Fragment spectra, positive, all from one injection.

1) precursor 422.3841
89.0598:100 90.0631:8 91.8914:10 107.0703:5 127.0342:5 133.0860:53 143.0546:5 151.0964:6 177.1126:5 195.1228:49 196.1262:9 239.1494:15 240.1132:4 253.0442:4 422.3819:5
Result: Ion C23H52NO5+, likely [M+NH4]+ of C23H48O5; structure open. Confidence 0.90. RT = 364 s.
Possible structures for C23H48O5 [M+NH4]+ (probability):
2-[2-[2-(2-pentadecoxyethoxy)ethoxy]ethoxy]ethanol, CCCCCCCCCCCCCCCOCCOCCOCCOCCO: 0.48
not listed: 0.52
Peak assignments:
m/z 422.3819 C23H52NO5+ precursor
m/z 195.1228 C8H19O5+
m/z 151.0964 C6H15O4+
m/z 107.0703 C4H11O3+

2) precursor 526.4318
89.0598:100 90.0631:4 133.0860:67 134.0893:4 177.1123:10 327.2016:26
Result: Ion C27H60NO8+, likely [M+NH4]+ of C27H56O8; structure open. Likely class: Organooxygen compounds. Confidence 0.99. RT = 359 s.
Possible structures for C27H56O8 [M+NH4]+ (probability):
CCCCCCCCCCCCCOCCOCCOCCOCCOCCOCCOCCO: 0.19
CCCCCCCCCCCC(C)OCCOCCOCCOCCOCCOCCOCCO (in silico): 0.10
not listed: 0.71
Peak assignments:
m/z 327.2016 C14H31O8+

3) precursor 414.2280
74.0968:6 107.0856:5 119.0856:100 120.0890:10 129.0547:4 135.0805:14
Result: Ion C24H32NO5+, likely [M+NH4]+ of C24H28O5; structure open. Confidence 0.93. RT = 327 s.
Peak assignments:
m/z 135.0805 C9H11O+
m/z 129.0547 C6H9O3+
m/z 119.0856 C9H11+
m/z 107.0856 C8H11+

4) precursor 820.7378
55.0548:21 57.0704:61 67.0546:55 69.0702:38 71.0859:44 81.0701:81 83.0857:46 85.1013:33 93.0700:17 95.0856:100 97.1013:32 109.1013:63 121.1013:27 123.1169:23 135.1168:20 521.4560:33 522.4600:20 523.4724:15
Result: Lipid: TG 48:2 (C51H94O6, [M+NH4]+). RT = 423 s.
Peak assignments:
m/z 523.4724 C33H63O4+
m/z 521.4560 C33H61O4+
m/z 135.1168 C10H15+
m/z 123.1169 C9H15+
m/z 121.1013 C9H13+
m/z 109.1013 C8H13+
m/z 97.1013 C7H13+
m/z 95.0856 C7H11+
m/z 93.0700 C7H9+
m/z 85.1013 C6H13+
m/z 83.0857 C6H11+
m/z 81.0701 C6H9+
m/z 71.0859 C5H11+
m/z 69.0702 C5H9+
m/z 67.0546 C5H7+
m/z 57.0704 C4H9+
m/z 55.0548 C4H7+

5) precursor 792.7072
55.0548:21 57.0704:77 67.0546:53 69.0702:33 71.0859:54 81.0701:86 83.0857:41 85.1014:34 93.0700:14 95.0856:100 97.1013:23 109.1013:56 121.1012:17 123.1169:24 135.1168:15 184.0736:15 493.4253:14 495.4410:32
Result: Ion formula probably C49H94NO6+. RT = 413 s.
Peak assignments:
m/z 495.4410 C31H59O4+
m/z 493.4253 C31H57O4+
m/z 184.0736 C9H12O4+•
m/z 135.1168 C10H15+
m/z 123.1169 C9H15+
m/z 121.1012 C9H13+
m/z 109.1013 C8H13+
m/z 97.1013 C7H13+
m/z 95.0856 C7H11+
m/z 93.0700 C7H9+
m/z 85.1014 C6H13+
m/z 83.0857 C6H11+
m/z 81.0701 C6H9+
m/z 71.0859 C5H11+
m/z 69.0702 C5H9+
m/z 67.0546 C5H7+
m/z 57.0704 C4H9+
m/z 55.0548 C4H7+

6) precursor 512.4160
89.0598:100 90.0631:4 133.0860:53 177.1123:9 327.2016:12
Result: Ion C26H58NO8+, likely [M+NH4]+ of C26H54O8; structure open. Likely class: Organooxygen compounds. Confidence 0.96. RT = 340 s.
Possible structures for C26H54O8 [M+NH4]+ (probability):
Dodecylheptaglycol, CCCCCCCCCCCCOCCOCCOCCOCCOCCOCCOCCO: 0.30
CCCCCCCCCCC(C)OCCOCCOCCOCCOCCOCCOCCO (in silico): 0.05
not listed: 0.65
Peak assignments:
m/z 327.2016 C14H31O8+
m/z 177.1123 C8H17O4+
m/z 133.0860 C6H13O3+
m/z 89.0598 C4H9O2+

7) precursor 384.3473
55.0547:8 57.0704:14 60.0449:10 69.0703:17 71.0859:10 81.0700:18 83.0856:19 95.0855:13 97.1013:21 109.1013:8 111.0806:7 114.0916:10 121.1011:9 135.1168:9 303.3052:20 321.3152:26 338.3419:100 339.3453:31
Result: Ion C23H46NO3+, likely [M+H]+ of C23H45NO3; structure open. Confidence 0.96. RT = 409 s.
Peak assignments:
m/z 338.3419 C22H44NO+ loss of CH2O2
m/z 321.3152 C22H41O+ loss of CH5NO2
m/z 303.3052 C22H39+ loss of CH7NO3
m/z 135.1168 C10H15+
m/z 121.1011 C9H13+
m/z 114.0916 C6H12NO+
m/z 111.0806 C7H11O+
m/z 109.1013 C8H13+
m/z 97.1013 C7H13+
m/z 95.0855 C7H11+
m/z 83.0856 C6H11+
m/z 81.0700 C6H9+
m/z 71.0859 C5H11+
m/z 69.0703 C5H9+
m/z 60.0449 C2H6NO+
m/z 57.0704 C4H9+
m/z 55.0547 C4H7+

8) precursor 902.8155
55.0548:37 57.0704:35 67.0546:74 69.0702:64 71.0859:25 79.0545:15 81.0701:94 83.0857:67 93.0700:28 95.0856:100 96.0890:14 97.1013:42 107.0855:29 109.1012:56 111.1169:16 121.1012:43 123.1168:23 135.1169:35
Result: Ion C57H108NO6+, likely [M+NH4]+ of C57H104O6; structure open. Likely class: Glycerolipids. Confidence 0.95. RT = 423 s.
Peak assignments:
m/z 135.1169 C10H15+
m/z 123.1168 C9H15+
m/z 121.1012 C9H13+
m/z 111.1169 C8H15+
m/z 109.1012 C8H13+
m/z 107.0855 C8H11+
m/z 97.1013 C7H13+
m/z 95.0856 C7H11+
m/z 93.0700 C7H9+
m/z 83.0857 C6H11+
m/z 81.0701 C6H9+
m/z 79.0545 C6H7+
m/z 71.0859 C5H11+
m/z 69.0702 C5H9+
m/z 67.0546 C5H7+
m/z 57.0704 C4H9+
m/z 55.0548 C4H7+

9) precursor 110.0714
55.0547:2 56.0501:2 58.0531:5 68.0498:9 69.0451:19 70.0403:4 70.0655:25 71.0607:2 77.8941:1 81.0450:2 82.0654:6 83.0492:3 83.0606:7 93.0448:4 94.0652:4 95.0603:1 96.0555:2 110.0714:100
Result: The ion is C5H8N3+. Confidence 1.00. RT = 420 s.
Peak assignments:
m/z 110.0714 C5H8N3+ precursor
m/z 96.0555 C4H6N3+ loss of CH2
m/z 93.0448 C5H5N2+ loss of NH3
m/z 83.0606 C4H7N2+ loss of HCN
m/z 81.0450 C4H5N2+ loss of CH3N
m/z 71.0607 C3H7N2+ loss of C2HN
m/z 70.0655 C4H8N+ loss of CN2
m/z 69.0451 C3H5N2+ loss of C2H3N
m/z 68.0498 C4H6N+ loss of CH2N2
m/z 56.0501 C3H6N+ loss of C2H2N2
m/z 55.0547 C4H7+ loss of CHN3

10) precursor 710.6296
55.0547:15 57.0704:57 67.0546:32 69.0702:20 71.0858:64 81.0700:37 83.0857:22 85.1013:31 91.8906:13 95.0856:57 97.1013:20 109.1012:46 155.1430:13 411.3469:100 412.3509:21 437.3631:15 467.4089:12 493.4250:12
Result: Ion C43H84NO6+, likely [M+NH4]+ of C43H80O6; structure open. Likely class: Glycerolipids. Confidence 0.97. RT = 406 s.
Peak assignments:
m/z 493.4250 C31H57O4+
m/z 467.4089 C29H55O4+
m/z 437.3631 C27H49O4+
m/z 411.3469 C25H47O4+
m/z 155.1430 C10H19O+
m/z 109.1012 C8H13+
m/z 97.1013 C7H13+
m/z 95.0856 C7H11+
m/z 85.1013 C6H13+
m/z 83.0857 C6H11+
m/z 81.0700 C6H9+
m/z 71.0858 C5H11+
m/z 69.0702 C5H9+
m/z 67.0546 C5H7+
m/z 57.0704 C4H9+
m/z 55.0547 C4H7+

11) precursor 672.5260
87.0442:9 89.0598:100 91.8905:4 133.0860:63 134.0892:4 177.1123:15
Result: Ion C34H74NO11+, likely [M+NH4]+ of C34H70O11; structure open. Likely class: Organooxygen compounds. Confidence 0.90. RT = 375 s.
Possible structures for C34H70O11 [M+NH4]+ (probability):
CCCCCCCCCCCCCCOCCOCCOCCOCCOCCOCCOCCOCCOCCOCCO: 0.28
CCCCCCCCCCCCC(C)OCCOCCOCCOCCOCCOCCOCCOCCOCCOCCO (in silico): 0.05
not listed: 0.67
Peak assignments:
m/z 177.1123 C8H17O4+
m/z 133.0860 C6H13O3+
m/z 89.0598 C4H9O2+
m/z 87.0442 C4H7O2+

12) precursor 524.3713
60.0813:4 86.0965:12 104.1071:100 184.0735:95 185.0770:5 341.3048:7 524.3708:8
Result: Level 3: LPC 18:0 | C26H54NO7P | [M+H]+. RT = 333 s.
Peak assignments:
m/z 524.3708 C26H55NO7P+ precursor
m/z 341.3048 C21H41O3+
m/z 184.0735 C5H15NO4P+
m/z 104.1071 C5H14NO+
m/z 86.0965 C5H12N+
m/z 60.0813 C3H10N+

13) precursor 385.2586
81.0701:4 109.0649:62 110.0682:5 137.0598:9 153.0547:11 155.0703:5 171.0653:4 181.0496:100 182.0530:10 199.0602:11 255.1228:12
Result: Ion C21H37O6+, likely [M+H]+ of C21H36O6; structure open. Confidence 0.97. RT = 381 s.
Possible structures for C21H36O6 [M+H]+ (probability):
tributyl cyclohexane-1,2,3-tricarboxylate, CCCCOC(=O)C1CCCC(C(=O)OCCCC)C1C(=O)OCCCC: 0.22
tributyl cyclohexane-1,2,4-tricarboxylate, CCCCOC(=O)C1CCC(C(=O)OCCCC)C(C(=O)OCCCC)C1: 0.15
tris(2-methylpropyl) cyclohexane-1,2,3-tricarboxylate, CC(C)COC(=O)C1CCCC(C(=O)OCC(C)C)C1C(=O)OCC(C)C: 0.09
tributyl cyclohexane-1,3,5-tricarboxylate, CCCCOC(=O)C1CC(C(=O)OCCCC)CC(C(=O)OCCCC)C1: 0.06
tris(2-methylpropyl) cyclohexane-1,2,4-tricarboxylate, CC(C)COC(=O)C1CCC(C(=O)OCC(C)C)C(C(=O)OCC(C)C)C1: 0.06
not listed: 0.42
Peak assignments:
m/z 255.1228 C13H19O5+
m/z 199.0602 C9H11O5+
m/z 181.0496 C9H9O4+
m/z 171.0653 C8H11O4+
m/z 155.0703 C8H11O3+
m/z 153.0547 C8H9O3+
m/z 137.0598 C8H9O2+
m/z 109.0649 C7H9O+
m/z 81.0701 C6H9+

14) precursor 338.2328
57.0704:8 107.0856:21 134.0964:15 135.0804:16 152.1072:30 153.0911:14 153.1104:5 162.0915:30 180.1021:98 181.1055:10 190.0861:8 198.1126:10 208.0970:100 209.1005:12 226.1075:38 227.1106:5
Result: Ion C19H32NO4+, likely [M+H]+ of C19H31NO4; structure open. Confidence 0.90. RT = 340 s.
Peak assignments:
m/z 226.1075 C11H16NO4+
m/z 208.0970 C11H14NO3+
m/z 198.1126 C10H16NO3+
m/z 180.1021 C10H14NO2+
m/z 162.0915 C10H12NO+
m/z 153.0911 C9H13O2+
m/z 152.1072 C9H14NO+
m/z 135.0804 C9H11O+
m/z 134.0964 C9H12N+
m/z 107.0856 C8H11+
m/z 57.0704 C4H9+

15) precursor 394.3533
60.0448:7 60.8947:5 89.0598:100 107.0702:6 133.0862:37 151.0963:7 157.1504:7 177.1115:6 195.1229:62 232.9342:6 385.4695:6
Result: Ion C21H48NO5+, likely [M+NH4]+ of C21H44O5; structure open. Likely class: Organooxygen compounds. Confidence 0.97. RT = 414 s.
Possible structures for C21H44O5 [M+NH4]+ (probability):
2-[2-[2-(2-tridecoxyethoxy)ethoxy]ethoxy]ethanol, CCCCCCCCCCCCCOCCOCCOCCOCCO: 0.13
2-[2-[2-(2-tridecan-7-yloxyethoxy)ethoxy]ethoxy]ethanol, CCCCCCC(CCCCCC)OCCOCCOCCOCCO: 0.06
CCCCCCCCCCCC(C)OCCOCCOCCOCCO (in silico): 0.04
not listed: 0.77
Peak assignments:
m/z 195.1229 C8H19O5+
m/z 151.0963 C6H15O4+
m/z 107.0702 C4H11O3+

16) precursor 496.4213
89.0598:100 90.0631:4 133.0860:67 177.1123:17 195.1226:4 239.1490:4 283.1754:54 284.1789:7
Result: Ion C26H58NO7+, likely [M+NH4]+ of C26H54O7; structure open. Likely class: Organooxygen compounds. Confidence 0.92. RT = 380 s.
Possible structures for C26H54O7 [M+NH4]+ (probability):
3,6,9,12,15,18-Hexaoxadotriacontan-1-ol, CCCCCCCCCCCCCCOCCOCCOCCOCCOCCOCCO: 0.30
CCCCCCCCCCCCC(C)OCCOCCOCCOCCOCCOCCO (in silico): 0.07
not listed: 0.63
Peak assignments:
m/z 283.1754 C12H27O7+
m/z 239.1490 C10H23O6+
m/z 195.1226 C8H19O5+

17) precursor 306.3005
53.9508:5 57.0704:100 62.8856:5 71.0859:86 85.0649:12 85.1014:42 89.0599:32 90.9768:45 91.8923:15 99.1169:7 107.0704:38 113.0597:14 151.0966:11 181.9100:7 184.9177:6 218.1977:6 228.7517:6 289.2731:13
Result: Ion C17H40NO3+, likely [M+NH4]+ of C17H36O3; structure open. Confidence 0.93. RT = 348 s.
Possible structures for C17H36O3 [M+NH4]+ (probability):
2-(2-tridecoxyethoxy)ethanol, CCCCCCCCCCCCCOCCOCCO: 0.16
not listed: 0.84
Peak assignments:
m/z 289.2731 C17H37O3+ loss of NH3
m/z 107.0704 C4H11O3+
m/z 99.1169 C7H15+
m/z 85.1014 C6H13+
m/z 85.0649 C5H9O+
m/z 71.0859 C5H11+
m/z 57.0704 C4H9+

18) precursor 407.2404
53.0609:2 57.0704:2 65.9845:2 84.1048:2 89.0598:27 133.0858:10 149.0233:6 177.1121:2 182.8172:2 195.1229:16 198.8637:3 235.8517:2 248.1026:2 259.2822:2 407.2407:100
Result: Ion C21H36NaO6+, likely [M+Na]+ of C21H36O6; structure open. Another ion of the same compound would help confirm this. Confidence 0.90. RT = 382 s.
Peak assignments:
m/z 407.2407 C21H36NaO6+ precursor
m/z 195.1229 C8H19O5+
m/z 149.0233 C8H5O3+
m/z 57.0704 C4H9+

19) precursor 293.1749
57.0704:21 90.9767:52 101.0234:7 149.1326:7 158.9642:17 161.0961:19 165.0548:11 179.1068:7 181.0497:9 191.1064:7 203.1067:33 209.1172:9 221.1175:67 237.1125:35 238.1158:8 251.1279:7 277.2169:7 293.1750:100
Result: Ion C17H25O4+, likely [M+H]+ of C17H24O4; structure open. Confidence 0.91. RT = 325 s.
Peak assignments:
m/z 293.1750 C17H25O4+ precursor
m/z 251.1279 C14H19O4+ loss of C3H6
m/z 237.1125 C13H17O4+ loss of C4H8
m/z 221.1175 C13H17O3+ loss of C4H8O
m/z 209.1172 C12H17O3+ loss of C5H8O
m/z 203.1067 C13H15O2+ loss of C4H10O2
m/z 191.1064 C12H15O2+
m/z 181.0497 C9H9O4+
m/z 179.1068 C11H15O2+
m/z 165.0548 C9H9O3+
m/z 161.0961 C11H13O+
m/z 149.1326 C11H17+
m/z 101.0234 C4H5O3+
m/z 57.0704 C4H9+

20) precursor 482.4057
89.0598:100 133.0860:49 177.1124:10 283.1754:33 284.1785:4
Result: Ion C25H56NO7+, likely [M+NH4]+ of C25H52O7; structure open. Likely class: Organooxygen compounds. Confidence 0.90. RT = 371 s.
Possible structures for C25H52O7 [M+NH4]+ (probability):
CCCCCCCCCCCCCOCCOCCOCCOCCOCCOCCO: 0.28
CCCCCCCCCCCC(C)OCCOCCOCCOCCOCCOCCO (in silico): 0.06
not listed: 0.66
Peak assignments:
m/z 283.1754 C12H27O7+

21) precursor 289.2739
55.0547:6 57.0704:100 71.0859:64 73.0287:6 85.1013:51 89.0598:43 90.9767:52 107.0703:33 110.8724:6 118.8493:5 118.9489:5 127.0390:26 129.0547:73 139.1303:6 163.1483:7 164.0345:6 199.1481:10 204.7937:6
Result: Ion C17H37O3+, likely [M+H]+ of C17H36O3; structure open. Confidence 0.96. RT = 361 s.
Possible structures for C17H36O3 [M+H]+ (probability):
2-(2-tridecoxyethoxy)ethanol, CCCCCCCCCCCCCOCCOCCO: 0.23
2-[2-(11-methyldodecoxy)ethoxy]ethanol, CC(C)CCCCCCCCCCOCCOCCO: 0.03
not listed: 0.74
Peak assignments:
m/z 107.0703 C4H11O3+
m/z 85.1013 C6H13+
m/z 73.0287 C3H5O2+
m/z 71.0859 C5H11+
m/z 57.0704 C4H9+
m/z 55.0547 C4H7+

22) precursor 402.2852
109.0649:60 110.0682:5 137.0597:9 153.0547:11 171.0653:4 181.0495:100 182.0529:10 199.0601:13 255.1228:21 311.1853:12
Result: Ion C21H40NO6+, likely [M+NH4]+ of C21H36O6; structure open. Confidence 0.98. RT = 381 s.
Possible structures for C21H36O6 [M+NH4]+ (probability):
tributyl cyclohexane-1,2,4-tricarboxylate, CCCCOC(=O)C1CCC(C(=O)OCCCC)C(C(=O)OCCCC)C1: 0.22
tributyl cyclohexane-1,2,3-tricarboxylate, CCCCOC(=O)C1CCCC(C(=O)OCCCC)C1C(=O)OCCCC: 0.13
tributyl cyclohexane-1,3,5-tricarboxylate, CCCCOC(=O)C1CC(C(=O)OCCCC)CC(C(=O)OCCCC)C1: 0.11
tris(2-methylpropyl) cyclohexane-1,2,3-tricarboxylate, CC(C)COC(=O)C1CCCC(C(=O)OCC(C)C)C1C(=O)OCC(C)C: 0.09
tris(2-methylpropyl) cyclohexane-1,3,5-tricarboxylate, CC(C)COC(=O)C1CC(C(=O)OCC(C)C)CC(C(=O)OCC(C)C)C1: 0.07
not listed: 0.38
Peak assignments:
m/z 199.0601 C9H11O5+
m/z 181.0495 C9H9O4+
m/z 171.0653 C8H11O4+
m/z 153.0547 C8H9O3+
m/z 137.0597 C8H9O2+
m/z 109.0649 C7H9O+

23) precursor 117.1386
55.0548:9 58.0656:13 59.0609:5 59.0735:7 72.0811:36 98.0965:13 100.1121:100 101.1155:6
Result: Ion C6H17N2+, likely [M+H]+ of C6H16N2; structure open. Likely class: Organonitrogen compounds. Confidence 0.96. RT = 424 s.
Peak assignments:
m/z 100.1121 C6H14N+ loss of NH3
m/z 72.0811 C4H10N+ loss of C2H7N
m/z 59.0609 C2H7N2+ loss of C4H10
m/z 58.0656 C3H8N+ loss of C3H9N
m/z 55.0548 C4H7+ loss of C2H10N2

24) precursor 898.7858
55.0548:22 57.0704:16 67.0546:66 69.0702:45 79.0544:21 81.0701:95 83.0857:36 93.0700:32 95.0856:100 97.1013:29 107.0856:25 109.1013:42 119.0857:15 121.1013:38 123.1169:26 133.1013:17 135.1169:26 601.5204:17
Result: Ion C57H104NO6+, likely [M+NH4]+ of C57H100O6; structure open. Likely class: Glycerolipids. Confidence 0.91. RT = 422 s.
Peak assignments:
m/z 601.5204 C39H69O4+
m/z 135.1169 C10H15+
m/z 133.1013 C10H13+
m/z 123.1169 C9H15+
m/z 121.1013 C9H13+
m/z 119.0857 C9H11+
m/z 109.1013 C8H13+
m/z 107.0856 C8H11+
m/z 97.1013 C7H13+
m/z 95.0856 C7H11+
m/z 93.0700 C7H9+
m/z 83.0857 C6H11+
m/z 81.0701 C6H9+
m/z 79.0544 C6H7+
m/z 69.0702 C5H9+
m/z 67.0546 C5H7+
m/z 57.0704 C4H9+
m/z 55.0548 C4H7+

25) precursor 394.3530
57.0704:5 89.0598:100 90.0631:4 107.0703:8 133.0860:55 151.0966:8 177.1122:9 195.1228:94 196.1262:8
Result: Ion C21H48NO5+, likely [M+NH4]+ of C21H44O5; structure open. Likely class: Organooxygen compounds. Confidence 0.98. RT = 369 s.
Possible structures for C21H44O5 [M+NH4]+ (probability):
2-[2-[2-(2-tridecoxyethoxy)ethoxy]ethoxy]ethanol, CCCCCCCCCCCCCOCCOCCOCCOCCO: 0.13
2-[2-[2-(2-tridecan-7-yloxyethoxy)ethoxy]ethoxy]ethanol, CCCCCCC(CCCCCC)OCCOCCOCCOCCO: 0.06
CCCCCCCCCCCC(C)OCCOCCOCCOCCO (in silico): 0.04
not listed: 0.77
Peak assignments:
m/z 195.1228 C8H19O5+
m/z 151.0966 C6H15O4+
m/z 107.0703 C4H11O3+
m/z 57.0704 C4H9+

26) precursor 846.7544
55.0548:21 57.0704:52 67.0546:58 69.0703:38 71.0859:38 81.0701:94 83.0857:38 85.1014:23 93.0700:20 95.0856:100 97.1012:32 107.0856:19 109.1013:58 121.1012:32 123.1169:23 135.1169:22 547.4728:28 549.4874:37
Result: Lipid: TG 50:3 (C53H96O6, [M+NH4]+). RT = 421 s.
Peak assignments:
m/z 549.4874 C35H65O4+
m/z 547.4728 C35H63O4+
m/z 135.1169 C10H15+
m/z 123.1169 C9H15+
m/z 121.1012 C9H13+
m/z 109.1013 C8H13+
m/z 107.0856 C8H11+
m/z 97.1012 C7H13+
m/z 95.0856 C7H11+
m/z 93.0700 C7H9+
m/z 85.1014 C6H13+
m/z 83.0857 C6H11+
m/z 81.0701 C6H9+
m/z 71.0859 C5H11+
m/z 69.0703 C5H9+
m/z 67.0546 C5H7+
m/z 57.0704 C4H9+
m/z 55.0548 C4H7+

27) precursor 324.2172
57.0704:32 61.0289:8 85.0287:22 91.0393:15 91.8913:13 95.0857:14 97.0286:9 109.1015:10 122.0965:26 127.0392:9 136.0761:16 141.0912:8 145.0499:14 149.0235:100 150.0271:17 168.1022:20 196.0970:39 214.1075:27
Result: The ion is C18H30NO4+. Confidence 1.00. RT = 333 s.
Possible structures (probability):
Dipentyl phthalate, CCCCCOC(=O)c1ccccc1C(=O)OCCCCC as [M+NH4]+: 0.14
CCCCC1OCC(C#N)(C(=O)OC2CCC(CC)CC2)CO1 as [M+H]+: 0.04
not listed: 0.82
Peak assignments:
m/z 214.1075 C10H16NO4+
m/z 196.0970 C10H14NO3+
m/z 168.1022 C9H14NO2+
m/z 149.0235 C8H5O3+
m/z 145.0499 C6H9O4+
m/z 141.0912 C8H13O2+
m/z 136.0761 C8H10NO+
m/z 127.0392 C6H7O3+
m/z 122.0965 C8H12N+
m/z 109.1015 C8H13+
m/z 97.0286 C5H5O2+
m/z 95.0857 C7H11+
m/z 91.0393 C3H7O3+
m/z 85.0287 C4H5O2+
m/z 61.0289 C2H5O2+
m/z 57.0704 C4H9+

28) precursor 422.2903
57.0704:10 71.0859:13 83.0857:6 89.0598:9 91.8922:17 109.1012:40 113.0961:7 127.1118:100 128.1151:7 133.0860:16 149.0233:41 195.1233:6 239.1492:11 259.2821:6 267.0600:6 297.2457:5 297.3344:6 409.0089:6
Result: The ion is C24H40NO5+. Confidence 0.94. RT = 379 s.
Possible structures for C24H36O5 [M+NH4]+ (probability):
CCCCC(CC)COC(=O)c1ccccc1C(=O)OCC(CC)CCC(C)=O (in silico): 0.11
not listed: 0.89
Peak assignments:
m/z 195.1233 C8H19O5+
m/z 149.0233 C8H5O3+
m/z 127.1118 C8H15O+
m/z 113.0961 C7H13O+
m/z 109.1012 C8H13+
m/z 83.0857 C6H11+
m/z 71.0859 C5H11+
m/z 57.0704 C4H9+

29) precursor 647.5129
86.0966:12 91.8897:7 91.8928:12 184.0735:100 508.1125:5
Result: Lipid: SM 30:1;O2 (C35H71N2O6P, [M+H]+). RT = 399 s.
Peak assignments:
m/z 184.0735 C5H15NO4P+
m/z 86.0966 C5H12N+

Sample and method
Sample origin: Homo sapiens
Mass spectrometer: Q Exactive
Material: human milk
Tags: Human milk, Breastmilk
